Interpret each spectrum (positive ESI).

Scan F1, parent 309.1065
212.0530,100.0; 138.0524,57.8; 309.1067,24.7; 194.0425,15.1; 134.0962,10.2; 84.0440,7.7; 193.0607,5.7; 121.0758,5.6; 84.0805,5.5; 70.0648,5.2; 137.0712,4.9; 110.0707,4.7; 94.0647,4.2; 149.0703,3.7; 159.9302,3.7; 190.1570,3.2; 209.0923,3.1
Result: Ion C12H18N2NaO6+, likely [M+Na]+ of C12H18N2O6; structure open. Class: Carboxylic acids and derivatives. Eluted at 121 s.
Possible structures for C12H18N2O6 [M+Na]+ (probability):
CC(=O)NC(CCC(=O)O)C(=O)N1CCCC1C(=O)O (in silico) 0.21
none of these 0.79
Annotated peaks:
70.0648 = C4H8N+
84.0440 = C4H6NO+
84.0805 = C5H10N+
94.0647 = C6H8N+
121.0758 = C7H9N2+
134.0962 = C9H12N+
137.0712 = C7H9N2O+
138.0524 = C5H9NNaO2+
193.0607 = C9H9N2O3+
194.0425 = C7H9NNaO4+
212.0530 = C7H11NNaO5+
309.1067 = C12H18N2NaO6+ precursor

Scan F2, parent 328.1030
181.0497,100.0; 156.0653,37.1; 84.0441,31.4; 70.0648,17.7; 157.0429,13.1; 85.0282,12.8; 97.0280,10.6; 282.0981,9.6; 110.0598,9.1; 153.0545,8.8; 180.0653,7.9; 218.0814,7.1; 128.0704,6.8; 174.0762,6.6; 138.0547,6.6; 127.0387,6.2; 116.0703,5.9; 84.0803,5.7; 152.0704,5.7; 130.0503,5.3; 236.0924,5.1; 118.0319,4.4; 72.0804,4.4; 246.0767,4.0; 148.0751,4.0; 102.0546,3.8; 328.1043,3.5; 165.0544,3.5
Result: Ion C14H18NO8+, likely [M+H]+ of C14H17NO8; structure open. Class: Carboxylic acids and derivatives. Eluted at 121 s.
Annotated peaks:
70.0648 = C4H8N+
72.0804 = C4H10N+
84.0441 = C4H6NO+
84.0803 = C5H10N+
85.0282 = C4H5O2+
97.0280 = C5H5O2+
110.0598 = C6H8NO+
116.0703 = C5H10NO2+
127.0387 = C6H7O3+
128.0704 = C6H10NO2+
130.0503 = C5H8NO3+
138.0547 = C7H8NO2+
152.0704 = C8H10NO2+
153.0545 = C8H9O3+
156.0653 = C7H10NO3+
174.0762 = C7H12NO4+
180.0653 = C9H10NO3+
181.0497 = C9H9O4+
218.0814 = C12H12NO3+
236.0924 = C12H14NO4+
246.0767 = C13H12NO4+
282.0981 = C13H16NO6+
328.1043 = C14H18NO8+ precursor

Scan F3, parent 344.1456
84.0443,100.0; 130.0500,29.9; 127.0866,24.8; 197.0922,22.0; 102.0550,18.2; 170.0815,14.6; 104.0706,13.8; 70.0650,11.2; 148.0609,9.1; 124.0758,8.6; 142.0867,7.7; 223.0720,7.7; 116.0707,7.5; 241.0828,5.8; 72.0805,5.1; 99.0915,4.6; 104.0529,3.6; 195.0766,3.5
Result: The ion is C14H22N3O7+. Eluted at 121 s.
Annotated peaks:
70.0650 = C4H8N+
72.0805 = C4H10N+
84.0443 = C4H6NO+
99.0915 = C5H11N2+
102.0550 = C4H8NO2+
104.0706 = C4H10NO2+
116.0707 = C5H10NO2+
124.0758 = C7H10NO+
127.0866 = C6H11N2O+
130.0500 = C5H8NO3+
142.0867 = C7H12NO2+
148.0609 = C5H10NO4+
170.0815 = C8H12NO3+
197.0922 = C9H13N2O3+
223.0720 = C10H11N2O4+
241.0828 = C10H13N2O5+

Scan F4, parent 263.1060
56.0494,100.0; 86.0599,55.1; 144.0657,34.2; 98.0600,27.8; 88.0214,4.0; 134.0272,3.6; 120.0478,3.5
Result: The ion is C10H19N2O4S+. Eluted at 122 s.
Annotated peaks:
56.0494 = C3H6N+
86.0599 = C4H8NO+
98.0600 = C5H8NO+
144.0657 = C6H10NO3+

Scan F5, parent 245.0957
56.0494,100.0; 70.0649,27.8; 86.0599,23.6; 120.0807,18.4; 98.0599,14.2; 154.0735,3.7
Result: The ion is C10H17N2O3S+. Eluted at 123 s.
Possible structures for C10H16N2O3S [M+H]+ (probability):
Cyclo(L-Pro-OMet), C[S+]([O-])CCC1NC(=O)C2CCCN2C1=O 0.20
CSCCC1NC(=O)C2CC(O)CN2C1=O 0.04
none of these 0.76
Annotated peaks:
56.0494 = C3H6N+
70.0649 = C4H8N+
86.0599 = C4H8NO+
98.0599 = C5H8NO+
120.0807 = C8H10N+

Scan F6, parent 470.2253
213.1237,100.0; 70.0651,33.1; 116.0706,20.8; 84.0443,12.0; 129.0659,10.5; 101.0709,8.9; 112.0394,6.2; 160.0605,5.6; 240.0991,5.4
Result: The ion is C20H32N5O8+. Eluted at 123 s.
Annotated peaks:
70.0651 = C4H8N+
84.0443 = C4H6NO+
101.0709 = C4H9N2O+
112.0394 = C5H6NO2+
116.0706 = C5H10NO2+
129.0659 = C5H9N2O2+
160.0605 = C6H10NO4+
213.1237 = C10H17N2O3+

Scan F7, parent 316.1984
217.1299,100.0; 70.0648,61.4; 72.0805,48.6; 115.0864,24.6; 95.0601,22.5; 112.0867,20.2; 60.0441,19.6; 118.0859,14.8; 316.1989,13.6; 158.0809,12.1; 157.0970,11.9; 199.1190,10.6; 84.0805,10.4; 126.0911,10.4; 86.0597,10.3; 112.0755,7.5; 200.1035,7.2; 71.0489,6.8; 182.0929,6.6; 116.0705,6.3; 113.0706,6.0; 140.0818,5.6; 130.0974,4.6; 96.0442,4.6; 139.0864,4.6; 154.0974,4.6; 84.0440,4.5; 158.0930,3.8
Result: Ion C13H26N5O4+, likely [M+H]+ of C13H25N5O4; structure open. Class: Carboxylic acids and derivatives. Eluted at 123 s.
Possible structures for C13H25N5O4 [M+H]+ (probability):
CC(=O)NC(CCCN=C(N)N)C(=O)NC(C(=O)O)C(C)C 0.20
none of these 0.80
Annotated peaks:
60.0441 = C2H6NO+
70.0648 = C4H8N+
71.0489 = C4H7O+
72.0805 = C4H10N+
84.0440 = C4H6NO+
84.0805 = C5H10N+
86.0597 = C4H8NO+
95.0601 = C5H7N2+
96.0442 = C5H6NO+
112.0755 = C6H10NO+
112.0867 = C5H10N3+
113.0706 = C5H9N2O+
115.0864 = C5H11N2O+
116.0705 = C5H10NO2+
118.0859 = C5H12NO2+
126.0911 = C7H12NO+
130.0974 = C5H12N3O+
139.0864 = C7H11N2O+
140.0818 = C6H10N3O+
154.0974 = C7H12N3O+
157.0970 = C7H13N2O2+
158.0809 = C7H12NO3+
182.0929 = C8H12N3O2+
199.1190 = C8H15N4O2+
200.1035 = C8H14N3O3+
217.1299 = C8H17N4O3+
316.1989 = C13H26N5O4+ precursor

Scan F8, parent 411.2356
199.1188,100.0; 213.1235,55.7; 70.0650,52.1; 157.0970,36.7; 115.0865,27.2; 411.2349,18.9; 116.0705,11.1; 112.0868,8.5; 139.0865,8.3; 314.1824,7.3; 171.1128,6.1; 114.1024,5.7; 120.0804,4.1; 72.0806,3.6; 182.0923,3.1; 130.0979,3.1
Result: Ion C18H31N6O5+, likely [M+H]+ of C18H30N6O5; structure open. Eluted at 123 s.
Possible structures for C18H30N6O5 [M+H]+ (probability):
CC(=O)NC(CCCNC(=N)N)C(=O)N1CCCC1C(=O)N1CCCC1C(=O)O (in silico) 0.16
none of these 0.84
Annotated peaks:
70.0650 = C4H8N+
112.0868 = C5H10N3+
114.1024 = C5H12N3+
115.0865 = C5H11N2O+
116.0705 = C5H10NO2+
120.0804 = C8H10N+
139.0865 = C7H11N2O+
157.0970 = C7H13N2O2+
171.1128 = C8H15N2O2+
199.1188 = C8H15N4O2+
213.1235 = C10H17N2O3+
314.1824 = C13H24N5O4+
411.2349 = C18H31N6O5+ precursor

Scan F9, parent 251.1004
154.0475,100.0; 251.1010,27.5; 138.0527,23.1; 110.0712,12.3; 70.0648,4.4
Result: Ion C10H16N2NaO4+, likely [M+Na]+ of C10H16N2O4; structure open. Eluted at 126 s.
Possible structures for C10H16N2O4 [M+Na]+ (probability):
1-[(2S)-2-acetamidopropanoyl]pyrrolidine-2-carboxylic acid, CC(=O)NC(C)C(=O)N1CCCC1C(=O)O 0.11
Hydroxyprolyl-Proline, O=C(O)C1CCCN1C(=O)C1CC(O)CN1 0.05
none of these 0.84
Annotated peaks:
70.0648 = C4H8N+
138.0527 = C5H9NNaO2+
154.0475 = C5H9NNaO3+
251.1010 = C10H16N2NaO4+ precursor

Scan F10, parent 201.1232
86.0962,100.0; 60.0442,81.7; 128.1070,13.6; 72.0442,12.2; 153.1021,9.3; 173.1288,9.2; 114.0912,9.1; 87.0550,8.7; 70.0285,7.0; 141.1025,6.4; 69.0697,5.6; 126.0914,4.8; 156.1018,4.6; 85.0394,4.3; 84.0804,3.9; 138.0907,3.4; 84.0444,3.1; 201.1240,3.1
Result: The ion is C9H17N2O3+. Eluted at 127 s.
Annotated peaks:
60.0442 = C2H6NO+
69.0697 = C5H9+
70.0285 = C3H4NO+
72.0442 = C3H6NO+
85.0394 = C3H5N2O+
86.0962 = C5H12N+
87.0550 = C3H7N2O+
114.0912 = C6H12NO+
126.0914 = C7H12NO+
128.1070 = C7H14NO+
141.1025 = C7H13N2O+
153.1021 = C8H13N2O+
156.1018 = C8H14NO2+
173.1288 = C8H17N2O2+
201.1240 = C9H17N2O3+ precursor

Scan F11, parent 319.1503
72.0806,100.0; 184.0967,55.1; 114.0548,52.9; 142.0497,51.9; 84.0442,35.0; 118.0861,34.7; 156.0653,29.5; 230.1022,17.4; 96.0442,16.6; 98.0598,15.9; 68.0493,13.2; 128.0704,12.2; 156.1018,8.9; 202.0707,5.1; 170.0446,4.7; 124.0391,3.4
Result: Ion C13H23N2O7+, likely [M+H]+ of C13H22N2O7; structure open. Class: Carboxylic acids and derivatives. Eluted at 128 s.
Annotated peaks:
68.0493 = C4H6N+
72.0806 = C4H10N+
84.0442 = C4H6NO+
96.0442 = C5H6NO+
98.0598 = C5H8NO+
114.0548 = C5H8NO2+
118.0861 = C5H12NO2+
128.0704 = C6H10NO2+
142.0497 = C6H8NO3+
156.0653 = C7H10NO3+
156.1018 = C8H14NO2+
170.0446 = C7H8NO4+
184.0967 = C9H14NO3+
202.0707 = C8H12NO5+
230.1022 = C10H16NO5+

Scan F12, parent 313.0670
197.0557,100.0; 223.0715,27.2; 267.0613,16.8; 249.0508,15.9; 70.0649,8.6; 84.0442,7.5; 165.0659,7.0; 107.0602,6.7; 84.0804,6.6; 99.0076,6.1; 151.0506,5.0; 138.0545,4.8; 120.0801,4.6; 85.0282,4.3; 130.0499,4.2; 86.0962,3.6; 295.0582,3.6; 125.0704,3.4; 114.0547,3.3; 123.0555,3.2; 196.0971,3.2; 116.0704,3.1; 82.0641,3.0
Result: Ion C12H13N2O8+, likely [M+H]+ of C12H12N2O8; structure open. Eluted at 128 s.
Possible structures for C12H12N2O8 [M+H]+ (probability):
O=C(O)CC(N=CC=C1C=C(C(=O)O)NC1C(=O)O)C(=O)O (in silico) 0.13
2-[3,5,6-tris(carboxymethyl)pyrazin-2-yl]acetic acid, O=C(O)Cc1nc(CC(=O)O)c(CC(=O)O)nc1CC(=O)O 0.07
O=C(O)C1=CC(=CC=NC(C(=O)O)C(=O)O)CC(C(=O)O)N1 (in silico) 0.04
none of these 0.76
Annotated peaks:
70.0649 = C4H8N+
84.0442 = C4H6NO+
85.0282 = C4H5O2+
99.0076 = C4H3O3+
107.0602 = C6H7N2+
120.0801 = C8H10N+
130.0499 = C5H8NO3+
138.0545 = C7H8NO2+
151.0506 = C7H7N2O2+
165.0659 = C8H9N2O2+
197.0557 = C8H9N2O4+
223.0715 = C10H11N2O4+
249.0508 = C11H9N2O5+
267.0613 = C11H11N2O6+

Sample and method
Sample origin: Amycolatopsis japonicum
Acquired on: Orbitrap ID-X
Preparation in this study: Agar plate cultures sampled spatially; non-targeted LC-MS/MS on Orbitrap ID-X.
Setting: agar plate
Data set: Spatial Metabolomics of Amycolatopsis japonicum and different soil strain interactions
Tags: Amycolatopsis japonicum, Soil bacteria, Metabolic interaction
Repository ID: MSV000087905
